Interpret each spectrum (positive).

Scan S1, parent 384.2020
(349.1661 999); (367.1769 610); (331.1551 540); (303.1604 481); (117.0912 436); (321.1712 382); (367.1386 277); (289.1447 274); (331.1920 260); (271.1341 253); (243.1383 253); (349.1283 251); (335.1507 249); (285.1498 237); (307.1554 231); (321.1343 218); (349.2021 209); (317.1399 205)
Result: C19H30NO7+; most likely C19H26O7 as [M+NH4]+. No structure assigned. RT 392 s.
Peak assignments: 349.1661 = C19H25O6+ (loss of H2O + NH3) | 331.1551 = C19H23O5+ (loss of 2 H2O + NH3) | 321.1343 = C17H21O6+ (loss of C2H9NO) | 307.1554 = C17H23O5+ (loss of C2H7NO2) | 303.1604 = C18H23O4+ (loss of CH7NO3) | 289.1447 = C17H21O4+ (loss of C2H9NO3) | 285.1498 = C18H21O3+ (loss of CH9NO4) | 271.1341 = C17H19O3+ | 243.1383 = C16H19O2+ | 117.0912 = C6H13O2+

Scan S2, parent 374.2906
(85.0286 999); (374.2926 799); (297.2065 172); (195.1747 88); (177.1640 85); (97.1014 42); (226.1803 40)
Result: [M+H]+ of CAR 13:0;O, C20H39NO5 (rule-based lipid annotation). Only the carbons, unsaturation and extra oxygens of the chain are known. RT 405 s.
Peak assignments: 374.2926 = C20H40NO5+ precursor | 297.2065 = C17H29O4+ (loss of C3H11NO) | 226.1803 = C13H24NO2+ | 195.1747 = C13H23O+ | 177.1640 = C13H21+ | 97.1014 = C7H13+ | 85.0286 = C4H5O2+

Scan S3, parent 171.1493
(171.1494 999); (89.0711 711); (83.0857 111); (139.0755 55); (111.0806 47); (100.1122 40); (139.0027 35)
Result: C9H19N2O+; most likely C9H18N2O as [M+H]+. No structure assigned. RT 408 s.
Peak assignments: 171.1494 = C9H19N2O+ precursor | 111.0806 = C7H11O+ (loss of C2H8N2) | 100.1122 = C6H14N+ (loss of C3H5NO) | 89.0711 = C3H9N2O+ (loss of C6H10) | 83.0857 = C6H11+ (loss of C3H8N2O)
Structure candidates for C9H18N2O [M+H]+, most likely first: 2-amino-N-cyclohexylpropanamide, CC(N)C(=O)NC1CCCCC1: 0.08 | 2-(methylamino)-N-(1-methylcyclopentyl)acetamide, CNCC(=O)NC1(C)CCCC1: 0.04 | 1-Cyclohexyl-3-ethylurea, CCNC(=O)NC1CCCCC1: 0.04 | not listed: 0.84

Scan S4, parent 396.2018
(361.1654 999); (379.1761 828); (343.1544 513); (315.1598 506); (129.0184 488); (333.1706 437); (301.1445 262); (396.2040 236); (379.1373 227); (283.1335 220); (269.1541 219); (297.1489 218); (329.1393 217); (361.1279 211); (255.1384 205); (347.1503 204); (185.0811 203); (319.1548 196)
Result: C20H30NO7+; most likely C20H26O7 as [M+NH4]+. No structure assigned. RT 398 s.
Peak assignments: 396.2040 = C20H30NO7+ precursor | 379.1761 = C20H27O7+ (loss of NH3) | 361.1654 = C20H25O6+ (loss of H2O + NH3) | 347.1503 = C19H23O6+ (loss of CH7NO) | 343.1544 = C20H23O5+ (loss of 2 H2O + NH3) | 333.1706 = C19H25O5+ (loss of CH5NO2) | 329.1393 = C19H21O5+ (loss of CH9NO2) | 319.1548 = C18H23O5+ (loss of C2H7NO2) | 315.1598 = C19H23O4+ (loss of CH7NO3) | 301.1445 = C18H21O4+ (loss of C2H9NO3) | 297.1489 = C19H21O3+ (loss of CH9NO4) | 283.1335 = C18H19O3+ | 269.1541 = C18H21O2+ | 255.1384 = C17H19O2+ | 185.0811 = C9H13O4+ | 129.0184 = C5H5O4+

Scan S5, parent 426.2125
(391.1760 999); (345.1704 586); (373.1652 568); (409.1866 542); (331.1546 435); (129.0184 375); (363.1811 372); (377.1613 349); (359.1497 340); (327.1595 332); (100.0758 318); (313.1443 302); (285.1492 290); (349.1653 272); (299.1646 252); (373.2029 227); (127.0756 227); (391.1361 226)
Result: The ion is C21H32NO8+. RT 399 s.
Peak assignments: 409.1866 = C21H29O8+ (loss of NH3) | 391.1760 = C21H27O7+ (loss of H2O + NH3) | 373.1652 = C21H25O6+ (loss of 2 H2O + NH3) | 363.1811 = C20H27O6+ (loss of CH5NO2) | 359.1497 = C20H23O6+ (loss of CH9NO2) | 349.1653 = C19H25O6+ (loss of C2H7NO2) | 345.1704 = C20H25O5+ (loss of CH7NO3) | 331.1546 = C19H23O5+ (loss of C2H9NO3) | 327.1595 = C20H23O4+ (loss of CH9NO4) | 313.1443 = C19H21O4+ | 299.1646 = C19H23O3+ | 285.1492 = C18H21O3+ | 129.0184 = C5H5O4+ | 127.0756 = C7H11O2+

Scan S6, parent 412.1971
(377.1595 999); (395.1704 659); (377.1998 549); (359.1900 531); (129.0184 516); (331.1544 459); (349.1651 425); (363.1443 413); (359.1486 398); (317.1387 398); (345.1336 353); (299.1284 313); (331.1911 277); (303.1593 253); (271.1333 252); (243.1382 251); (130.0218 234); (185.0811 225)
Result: C20H30NO8+; most likely C20H26O8 as [M+NH4]+. No structure assigned. RT 409 s.
Peak assignments: 395.1704 = C20H27O8+ (loss of NH3) | 377.1595 = C20H25O7+ (loss of H2O + NH3) | 363.1443 = C19H23O7+ (loss of CH7NO) | 359.1486 = C20H23O6+ (loss of 2 H2O + NH3) | 349.1651 = C19H25O6+ (loss of CH5NO2) | 345.1336 = C19H21O6+ (loss of CH9NO2) | 331.1544 = C19H23O5+ (loss of CH7NO3) | 317.1387 = C18H21O5+ (loss of C2H9NO3) | 303.1593 = C18H23O4+ | 299.1284 = C18H19O4+ | 271.1333 = C17H19O3+ | 243.1382 = C16H19O2+ | 185.0811 = C9H13O4+ | 129.0184 = C5H5O4+

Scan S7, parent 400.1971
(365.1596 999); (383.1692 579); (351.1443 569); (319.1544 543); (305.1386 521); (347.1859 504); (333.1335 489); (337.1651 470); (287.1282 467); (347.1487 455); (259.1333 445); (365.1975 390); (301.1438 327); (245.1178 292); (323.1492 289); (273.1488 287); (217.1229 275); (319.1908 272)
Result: C19H30NO8+; most likely C19H26O8 as [M+NH4]+. No structure assigned. RT 402 s.
Peak assignments: 365.1596 = C19H25O7+ (loss of H2O + NH3) | 351.1443 = C18H23O7+ (loss of CH7NO) | 347.1487 = C19H23O6+ (loss of 2 H2O + NH3) | 337.1651 = C18H25O6+ (loss of CH5NO2) | 333.1335 = C18H21O6+ (loss of CH9NO2) | 323.1492 = C17H23O6+ (loss of C2H7NO2) | 319.1544 = C18H23O5+ (loss of CH7NO3) | 305.1386 = C17H21O5+ (loss of C2H9NO3) | 301.1438 = C18H21O4+ (loss of CH9NO4) | 287.1282 = C17H19O4+ | 273.1488 = C17H21O3+ | 259.1333 = C16H19O3+ | 217.1229 = C14H17O2+

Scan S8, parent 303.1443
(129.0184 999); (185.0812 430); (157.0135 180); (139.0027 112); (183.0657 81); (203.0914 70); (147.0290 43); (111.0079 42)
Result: The ion is C14H23O7+. RT 397 s.
Peak assignments: 203.0914 = C9H15O5+ | 185.0812 = C9H13O4+ | 183.0657 = C9H11O4+ | 157.0135 = C6H5O5+ | 147.0290 = C5H7O5+ | 129.0184 = C5H5O4+ | 111.0079 = C5H3O3+

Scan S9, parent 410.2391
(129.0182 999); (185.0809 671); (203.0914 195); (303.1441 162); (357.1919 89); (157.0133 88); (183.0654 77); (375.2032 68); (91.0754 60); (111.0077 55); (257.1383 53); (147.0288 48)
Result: C18H36NO9+; most likely C18H32O9 as [M+NH4]+. No structure assigned. Class: Carboxylic acids and derivatives. RT 396 s.
Peak assignments: 357.1919 = C18H29O7+ (loss of 2 H2O + NH3) | 203.0914 = C9H15O5+ | 185.0809 = C9H13O4+ | 183.0654 = C9H11O4+ | 157.0133 = C6H5O5+ | 147.0288 = C5H7O5+ | 129.0182 = C5H5O4+ | 111.0077 = C5H3O3+ | 91.0754 = C4H11O2+

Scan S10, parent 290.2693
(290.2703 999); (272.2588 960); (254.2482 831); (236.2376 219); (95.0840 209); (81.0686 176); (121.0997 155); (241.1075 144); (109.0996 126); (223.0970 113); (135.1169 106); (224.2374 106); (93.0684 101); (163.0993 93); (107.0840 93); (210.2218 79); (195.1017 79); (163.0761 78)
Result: C16H36NO3+; most likely C16H35NO3 as [M+H]+. No structure assigned. RT 411 s.
Peak assignments: 290.2703 = C16H36NO3+ precursor | 272.2588 = C16H34NO2+ (loss of H2O) | 254.2482 = C16H32NO+ (loss of 2 H2O) | 236.2376 = C16H30N+ (loss of 3 H2O) | 224.2374 = C15H30N+ (loss of CH6O3) | 210.2218 = C14H28N+ (loss of C2H8O3) | 135.1169 = C10H15+

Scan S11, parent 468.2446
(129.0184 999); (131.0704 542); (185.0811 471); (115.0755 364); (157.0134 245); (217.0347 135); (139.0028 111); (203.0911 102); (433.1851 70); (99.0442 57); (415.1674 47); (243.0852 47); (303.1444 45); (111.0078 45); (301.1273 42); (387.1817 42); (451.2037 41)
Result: C20H38NO11+; most likely C20H34O11 as [M+NH4]+. No structure assigned. RT 403 s.
Peak assignments: 303.1444 = C14H23O7+ | 217.0347 = C8H9O7+ | 203.0911 = C9H15O5+ | 185.0811 = C9H13O4+ | 157.0134 = C6H5O5+ | 131.0704 = C6H11O3+ | 129.0184 = C5H5O4+ | 115.0755 = C6H11O2+ | 111.0078 = C5H3O3+ | 99.0442 = C5H7O2+

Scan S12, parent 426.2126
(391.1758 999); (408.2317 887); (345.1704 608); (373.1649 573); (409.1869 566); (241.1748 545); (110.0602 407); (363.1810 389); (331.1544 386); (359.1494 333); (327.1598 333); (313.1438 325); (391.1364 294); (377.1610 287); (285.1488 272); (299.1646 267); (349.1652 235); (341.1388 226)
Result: The ion is C21H32NO8+. RT 394 s.
Peak assignments: 409.1869 = C21H29O8+ (loss of NH3) | 391.1758 = C21H27O7+ (loss of H2O + NH3) | 377.1610 = C20H25O7+ (loss of CH7NO) | 373.1649 = C21H25O6+ (loss of 2 H2O + NH3) | 363.1810 = C20H27O6+ (loss of CH5NO2) | 359.1494 = C20H23O6+ (loss of CH9NO2) | 349.1652 = C19H25O6+ (loss of C2H7NO2) | 345.1704 = C20H25O5+ (loss of CH7NO3) | 341.1388 = C20H21O5+ (loss of CH11NO3) | 331.1544 = C19H23O5+ (loss of C2H9NO3) | 327.1598 = C20H23O4+ (loss of CH9NO4) | 313.1438 = C19H21O4+ | 299.1646 = C19H23O3+ | 285.1488 = C18H21O3+

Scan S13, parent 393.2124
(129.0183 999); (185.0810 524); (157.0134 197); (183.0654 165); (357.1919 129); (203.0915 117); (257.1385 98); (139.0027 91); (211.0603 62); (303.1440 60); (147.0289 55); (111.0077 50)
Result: C18H33O9+; most likely C18H32O9 as [M+H]+. No structure assigned. RT 407 s.
Peak assignments: 357.1919 = C18H29O7+ (loss of 2 H2O) | 303.1440 = C14H23O7+ (loss of C4H10O2) | 257.1385 = C13H21O5+ | 211.0603 = C10H11O5+ | 203.0915 = C9H15O5+ | 185.0810 = C9H13O4+ | 183.0654 = C9H11O4+ | 157.0134 = C6H5O5+ | 147.0289 = C5H7O5+ | 129.0183 = C5H5O4+ | 111.0077 = C5H3O3+

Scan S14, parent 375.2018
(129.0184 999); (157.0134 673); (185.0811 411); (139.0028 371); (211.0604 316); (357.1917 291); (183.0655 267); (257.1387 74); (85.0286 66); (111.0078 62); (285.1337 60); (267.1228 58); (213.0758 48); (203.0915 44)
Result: C18H31O8+; most likely C18H30O8 as [M+H]+. No structure assigned. RT 407 s.
Peak assignments: 357.1917 = C18H29O7+ (loss of H2O) | 285.1337 = C14H21O6+ (loss of C4H10O2) | 257.1387 = C13H21O5+ | 213.0758 = C10H13O5+ | 203.0915 = C9H15O5+ | 185.0811 = C9H13O4+ | 183.0655 = C9H11O4+ | 157.0134 = C6H5O5+ | 129.0184 = C5H5O4+ | 111.0078 = C5H3O3+ | 85.0286 = C4H5O2+

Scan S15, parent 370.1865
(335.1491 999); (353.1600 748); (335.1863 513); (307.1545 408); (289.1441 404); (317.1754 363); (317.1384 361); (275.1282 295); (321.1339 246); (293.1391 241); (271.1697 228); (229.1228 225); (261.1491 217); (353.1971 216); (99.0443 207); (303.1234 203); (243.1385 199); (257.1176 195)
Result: C18H28NO7+; most likely C18H24O7 as [M+NH4]+. No structure assigned. RT 398 s.
Peak assignments: 353.1600 = C18H25O7+ (loss of NH3) | 335.1491 = C18H23O6+ (loss of H2O + NH3) | 321.1339 = C17H21O6+ (loss of CH7NO) | 317.1384 = C18H21O5+ (loss of 2 H2O + NH3) | 307.1545 = C17H23O5+ (loss of CH5NO2) | 303.1234 = C17H19O5+ (loss of CH9NO2) | 293.1391 = C16H21O5+ (loss of C2H7NO2) | 289.1441 = C17H21O4+ (loss of CH7NO3) | 275.1282 = C16H19O4+ (loss of C2H9NO3) | 261.1491 = C16H21O3+ | 257.1176 = C16H17O3+ | 243.1385 = C16H19O2+ | 229.1228 = C15H17O2+ | 99.0443 = C5H7O2+

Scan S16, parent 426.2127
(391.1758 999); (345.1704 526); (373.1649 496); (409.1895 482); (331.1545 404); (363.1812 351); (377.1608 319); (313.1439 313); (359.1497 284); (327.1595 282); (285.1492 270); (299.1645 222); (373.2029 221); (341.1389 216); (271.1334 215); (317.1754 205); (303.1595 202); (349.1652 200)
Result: C21H32NO8+; most likely C21H28O8 as [M+NH4]+. No structure assigned. RT 406 s.
Peak assignments: 391.1758 = C21H27O7+ (loss of H2O + NH3) | 377.1608 = C20H25O7+ (loss of CH7NO) | 373.1649 = C21H25O6+ (loss of 2 H2O + NH3) | 363.1812 = C20H27O6+ (loss of CH5NO2) | 359.1497 = C20H23O6+ (loss of CH9NO2) | 349.1652 = C19H25O6+ (loss of C2H7NO2) | 345.1704 = C20H25O5+ (loss of CH7NO3) | 341.1389 = C20H21O5+ (loss of CH11NO3) | 331.1545 = C19H23O5+ (loss of C2H9NO3) | 327.1595 = C20H23O4+ (loss of CH9NO4) | 317.1754 = C19H25O4+ | 313.1439 = C19H21O4+ | 303.1595 = C18H23O4+ | 299.1645 = C19H23O3+ | 285.1492 = C18H21O3+

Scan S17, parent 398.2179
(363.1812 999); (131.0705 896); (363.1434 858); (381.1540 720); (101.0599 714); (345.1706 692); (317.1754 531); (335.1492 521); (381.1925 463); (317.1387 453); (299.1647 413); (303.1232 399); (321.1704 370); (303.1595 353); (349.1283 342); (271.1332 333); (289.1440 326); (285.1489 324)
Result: C20H32NO7+; most likely C20H28O7 as [M+NH4]+. No structure assigned. RT 395 s.
Peak assignments: 363.1812 = C20H27O6+ (loss of H2O + NH3) | 345.1706 = C20H25O5+ (loss of 2 H2O + NH3) | 335.1492 = C18H23O6+ (loss of C2H9NO) | 321.1704 = C18H25O5+ (loss of C2H7NO2) | 317.1754 = C19H25O4+ (loss of CH7NO3) | 317.1387 = C18H21O5+ (loss of C2H11NO2) | 303.1595 = C18H23O4+ (loss of C2H9NO3) | 303.1232 = C17H19O5+ (loss of C3H13NO2) | 299.1647 = C19H23O3+ (loss of CH9NO4) | 289.1440 = C17H21O4+ | 285.1489 = C18H21O3+ | 271.1332 = C17H19O3+ | 131.0705 = C6H11O3+ | 101.0599 = C5H9O2+

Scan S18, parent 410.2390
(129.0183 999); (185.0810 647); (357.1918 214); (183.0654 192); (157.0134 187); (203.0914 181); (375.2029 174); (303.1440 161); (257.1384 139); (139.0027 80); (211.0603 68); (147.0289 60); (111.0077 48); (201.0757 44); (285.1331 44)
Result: C18H36NO9+; most likely C18H32O9 as [M+NH4]+. No structure assigned. Class: Carboxylic acids and derivatives. RT 408 s.
Peak assignments: 375.2029 = C18H31O8+ (loss of H2O + NH3) | 357.1918 = C18H29O7+ (loss of 2 H2O + NH3) | 211.0603 = C10H11O5+ | 203.0914 = C9H15O5+ | 201.0757 = C9H13O5+ | 185.0810 = C9H13O4+ | 183.0654 = C9H11O4+ | 157.0134 = C6H5O5+ | 147.0289 = C5H7O5+ | 129.0183 = C5H5O4+ | 111.0077 = C5H3O3+

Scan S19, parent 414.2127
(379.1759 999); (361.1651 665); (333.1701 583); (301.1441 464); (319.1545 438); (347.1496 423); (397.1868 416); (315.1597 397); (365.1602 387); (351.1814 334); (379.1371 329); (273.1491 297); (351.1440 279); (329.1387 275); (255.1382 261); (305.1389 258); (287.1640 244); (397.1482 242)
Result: C20H32NO8+; most likely C20H28O8 as [M+NH4]+. No structure assigned. RT 397 s.
Peak assignments: 397.1868 = C20H29O8+ (loss of NH3) | 379.1759 = C20H27O7+ (loss of H2O + NH3) | 365.1602 = C19H25O7+ (loss of CH7NO) | 361.1651 = C20H25O6+ (loss of 2 H2O + NH3) | 351.1814 = C19H27O6+ (loss of CH5NO2) | 351.1440 = C18H23O7+ (loss of C2H9NO) | 347.1496 = C19H23O6+ (loss of CH9NO2) | 333.1701 = C19H25O5+ (loss of CH7NO3) | 329.1387 = C19H21O5+ (loss of CH11NO3) | 319.1545 = C18H23O5+ (loss of C2H9NO3) | 315.1597 = C19H23O4+ (loss of CH9NO4) | 305.1389 = C17H21O5+ | 301.1441 = C18H21O4+ | 287.1640 = C18H23O3+ | 273.1491 = C17H21O3+ | 255.1382 = C17H19O2+

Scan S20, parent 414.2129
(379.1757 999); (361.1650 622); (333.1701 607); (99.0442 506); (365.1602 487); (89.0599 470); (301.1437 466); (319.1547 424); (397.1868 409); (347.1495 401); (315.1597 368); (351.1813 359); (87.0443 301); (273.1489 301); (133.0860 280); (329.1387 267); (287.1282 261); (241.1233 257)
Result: C20H32NO8+; most likely C20H28O8 as [M+NH4]+. No structure assigned. RT 409 s.
Peak assignments: 397.1868 = C20H29O8+ (loss of NH3) | 379.1757 = C20H27O7+ (loss of H2O + NH3) | 365.1602 = C19H25O7+ (loss of CH7NO) | 361.1650 = C20H25O6+ (loss of 2 H2O + NH3) | 351.1813 = C19H27O6+ (loss of CH5NO2) | 347.1495 = C19H23O6+ (loss of CH9NO2) | 333.1701 = C19H25O5+ (loss of CH7NO3) | 329.1387 = C19H21O5+ (loss of CH11NO3) | 319.1547 = C18H23O5+ (loss of C2H9NO3) | 315.1597 = C19H23O4+ (loss of CH9NO4) | 301.1437 = C18H21O4+ | 287.1282 = C17H19O4+ | 273.1489 = C17H21O3+ | 133.0860 = C6H13O3+ | 99.0442 = C5H7O2+ | 89.0599 = C4H9O2+ | 87.0443 = C4H7O2+

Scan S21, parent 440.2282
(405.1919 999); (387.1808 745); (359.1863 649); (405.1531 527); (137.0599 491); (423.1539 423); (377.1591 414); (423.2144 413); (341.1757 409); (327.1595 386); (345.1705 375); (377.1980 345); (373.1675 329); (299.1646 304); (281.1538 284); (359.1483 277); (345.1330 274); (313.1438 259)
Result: C22H34NO8+; most likely C22H30O8 as [M+NH4]+. No structure assigned. RT 406 s.
Peak assignments: 405.1919 = C22H29O7+ (loss of H2O + NH3) | 387.1808 = C22H27O6+ (loss of 2 H2O + NH3) | 377.1591 = C20H25O7+ (loss of C2H9NO) | 359.1863 = C21H27O5+ (loss of CH7NO3) | 359.1483 = C20H23O6+ (loss of C2H11NO2) | 345.1705 = C20H25O5+ (loss of C2H9NO3) | 345.1330 = C19H21O6+ (loss of C3H13NO2) | 341.1757 = C21H25O4+ (loss of CH9NO4) | 327.1595 = C20H23O4+ | 313.1438 = C19H21O4+ | 299.1646 = C19H23O3+ | 281.1538 = C19H21O2+ | 137.0599 = C8H9O2+

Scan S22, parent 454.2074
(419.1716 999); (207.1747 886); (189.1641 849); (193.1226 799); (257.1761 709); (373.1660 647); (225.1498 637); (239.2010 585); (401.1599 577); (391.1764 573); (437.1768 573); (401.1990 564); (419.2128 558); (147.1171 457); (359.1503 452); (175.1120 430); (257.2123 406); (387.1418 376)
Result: C22H32NO9+; most likely C22H28O9 as [M+NH4]+. No structure assigned. RT 391 s.
Peak assignments: 419.1716 = C22H27O8+ (loss of H2O + NH3) | 401.1599 = C22H25O7+ (loss of 2 H2O + NH3) | 391.1764 = C21H27O7+ (loss of CH5NO2) | 373.1660 = C21H25O6+ (loss of CH7NO3) | 359.1503 = C20H23O6+ (loss of C2H9NO3) | 239.2010 = C15H27O2+ | 225.1498 = C13H21O3+ | 207.1747 = C14H23O+ | 193.1226 = C12H17O2+ | 189.1641 = C14H21+ | 175.1120 = C12H15O+ | 147.1171 = C11H15+

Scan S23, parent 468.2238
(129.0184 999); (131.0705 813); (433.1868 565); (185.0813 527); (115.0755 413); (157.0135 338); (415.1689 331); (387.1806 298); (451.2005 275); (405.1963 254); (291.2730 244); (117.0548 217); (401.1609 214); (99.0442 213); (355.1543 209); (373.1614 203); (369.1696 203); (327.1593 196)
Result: C23H34NO9+; most likely C23H30O9 as [M+NH4]+. No structure assigned. RT 399 s.
Peak assignments: 433.1868 = C23H29O8+ (loss of H2O + NH3) | 401.1609 = C22H25O7+ (loss of CH9NO2) | 387.1806 = C22H27O6+ (loss of CH7NO3) | 369.1696 = C22H25O5+ (loss of CH9NO4) | 355.1543 = C21H23O5+ | 327.1593 = C20H23O4+ | 185.0813 = C9H13O4+ | 157.0135 = C6H5O5+ | 131.0705 = C6H11O3+ | 129.0184 = C5H5O4+ | 117.0548 = C5H9O3+ | 115.0755 = C6H11O2+ | 99.0442 = C5H7O2+

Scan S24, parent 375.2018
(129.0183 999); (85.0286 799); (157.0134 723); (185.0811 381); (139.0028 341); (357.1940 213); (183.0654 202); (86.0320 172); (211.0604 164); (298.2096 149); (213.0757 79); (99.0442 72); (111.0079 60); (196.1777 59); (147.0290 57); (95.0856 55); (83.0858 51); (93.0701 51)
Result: C18H31O8+; most likely C18H30O8 as [M+H]+. No structure assigned. Class: Carboxylic acids and derivatives. RT 401 s.
Peak assignments: 213.0757 = C10H13O5+ | 185.0811 = C9H13O4+ | 183.0654 = C9H11O4+ | 157.0134 = C6H5O5+ | 147.0290 = C5H7O5+ | 129.0183 = C5H5O4+ | 111.0079 = C5H3O3+ | 99.0442 = C5H7O2+ | 95.0856 = C7H11+ | 93.0701 = C7H9+ | 85.0286 = C4H5O2+ | 83.0858 = C6H11+

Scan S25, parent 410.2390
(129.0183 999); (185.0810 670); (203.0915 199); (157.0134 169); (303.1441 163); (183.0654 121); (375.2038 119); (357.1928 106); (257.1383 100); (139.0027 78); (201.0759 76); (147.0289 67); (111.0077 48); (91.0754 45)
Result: C18H36NO9+; most likely C18H32O9 as [M+NH4]+. No structure assigned. RT 402 s.
Peak assignments: 203.0915 = C9H15O5+ | 201.0759 = C9H13O5+ | 185.0810 = C9H13O4+ | 183.0654 = C9H11O4+ | 157.0134 = C6H5O5+ | 147.0289 = C5H7O5+ | 129.0183 = C5H5O4+ | 111.0077 = C5H3O3+ | 91.0754 = C4H11O2+

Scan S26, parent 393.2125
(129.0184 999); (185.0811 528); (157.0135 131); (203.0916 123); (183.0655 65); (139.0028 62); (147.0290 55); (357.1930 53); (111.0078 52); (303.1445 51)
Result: C18H33O9+; most likely C18H32O9 as [M+H]+. No structure assigned. RT 395 s.
Peak assignments: 303.1445 = C14H23O7+ (loss of C4H10O2) | 203.0916 = C9H15O5+ | 185.0811 = C9H13O4+ | 183.0655 = C9H11O4+ | 157.0135 = C6H5O5+ | 147.0290 = C5H7O5+ | 129.0184 = C5H5O4+ | 111.0078 = C5H3O3+

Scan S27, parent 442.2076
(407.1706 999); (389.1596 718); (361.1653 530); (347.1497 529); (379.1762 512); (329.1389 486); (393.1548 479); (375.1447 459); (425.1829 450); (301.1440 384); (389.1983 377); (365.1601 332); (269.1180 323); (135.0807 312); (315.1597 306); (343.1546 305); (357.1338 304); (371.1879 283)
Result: The ion is C21H32NO9+. RT 391 s.
Peak assignments: 407.1706 = C21H27O8+ (loss of H2O + NH3) | 393.1548 = C20H25O8+ (loss of CH7NO) | 389.1596 = C21H25O7+ (loss of 2 H2O + NH3) | 379.1762 = C20H27O7+ (loss of CH5NO2) | 375.1447 = C20H23O7+ (loss of CH9NO2) | 365.1601 = C19H25O7+ (loss of C2H7NO2) | 361.1653 = C20H25O6+ (loss of CH7NO3) | 357.1338 = C20H21O6+ (loss of CH11NO3) | 347.1497 = C19H23O6+ (loss of C2H9NO3) | 343.1546 = C20H23O5+ (loss of CH9NO4) | 329.1389 = C19H21O5+ | 315.1597 = C19H23O4+ | 301.1440 = C18H21O4+ | 135.0807 = C9H11O+

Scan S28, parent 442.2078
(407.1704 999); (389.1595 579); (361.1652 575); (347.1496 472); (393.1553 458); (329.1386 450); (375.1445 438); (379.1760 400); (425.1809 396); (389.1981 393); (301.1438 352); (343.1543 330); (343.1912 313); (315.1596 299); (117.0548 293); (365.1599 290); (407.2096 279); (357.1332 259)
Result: C21H32NO9+; most likely C21H28O9 as [M+NH4]+. No structure assigned. RT 397 s.
Peak assignments: 425.1809 = C21H29O9+ (loss of NH3) | 407.1704 = C21H27O8+ (loss of H2O + NH3) | 393.1553 = C20H25O8+ (loss of CH7NO) | 389.1595 = C21H25O7+ (loss of 2 H2O + NH3) | 379.1760 = C20H27O7+ (loss of CH5NO2) | 375.1445 = C20H23O7+ (loss of CH9NO2) | 365.1599 = C19H25O7+ (loss of C2H7NO2) | 361.1652 = C20H25O6+ (loss of CH7NO3) | 357.1332 = C20H21O6+ (loss of CH11NO3) | 347.1496 = C19H23O6+ (loss of C2H9NO3) | 343.1543 = C20H23O5+ (loss of CH9NO4) | 329.1386 = C19H21O5+ | 315.1596 = C19H23O4+ | 301.1438 = C18H21O4+ | 117.0548 = C5H9O3+

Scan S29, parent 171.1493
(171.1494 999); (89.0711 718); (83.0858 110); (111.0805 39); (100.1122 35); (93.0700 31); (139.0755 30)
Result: C9H19N2O+; most likely C9H18N2O as [M+H]+. No structure assigned. RT 401 s.
Peak assignments: 171.1494 = C9H19N2O+ precursor | 111.0805 = C7H11O+ (loss of C2H8N2) | 100.1122 = C6H14N+ (loss of C3H5NO) | 93.0700 = C7H9+ (loss of C2H10N2O) | 89.0711 = C3H9N2O+ (loss of C6H10) | 83.0858 = C6H11+ (loss of C3H8N2O)
Structure candidates for C9H18N2O [M+H]+, most likely first: 2-amino-N-cyclohexylpropanamide, CC(N)C(=O)NC1CCCCC1: 0.08 | 2-(methylamino)-N-(1-methylcyclopentyl)acetamide, CNCC(=O)NC1(C)CCCC1: 0.04 | 1-Cyclohexyl-3-ethylurea, CCNC(=O)NC1CCCCC1: 0.04 | not listed: 0.84

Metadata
Source given for the study: environmental samples
MS platform: Q Exactive
Study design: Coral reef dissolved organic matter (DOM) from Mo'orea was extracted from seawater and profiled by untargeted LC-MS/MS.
Material: seawater DOM (PPL extract)
Setting: coral reef, Mo'orea
Method: Q Exactive LC-MS/MS, PPL extract
Study: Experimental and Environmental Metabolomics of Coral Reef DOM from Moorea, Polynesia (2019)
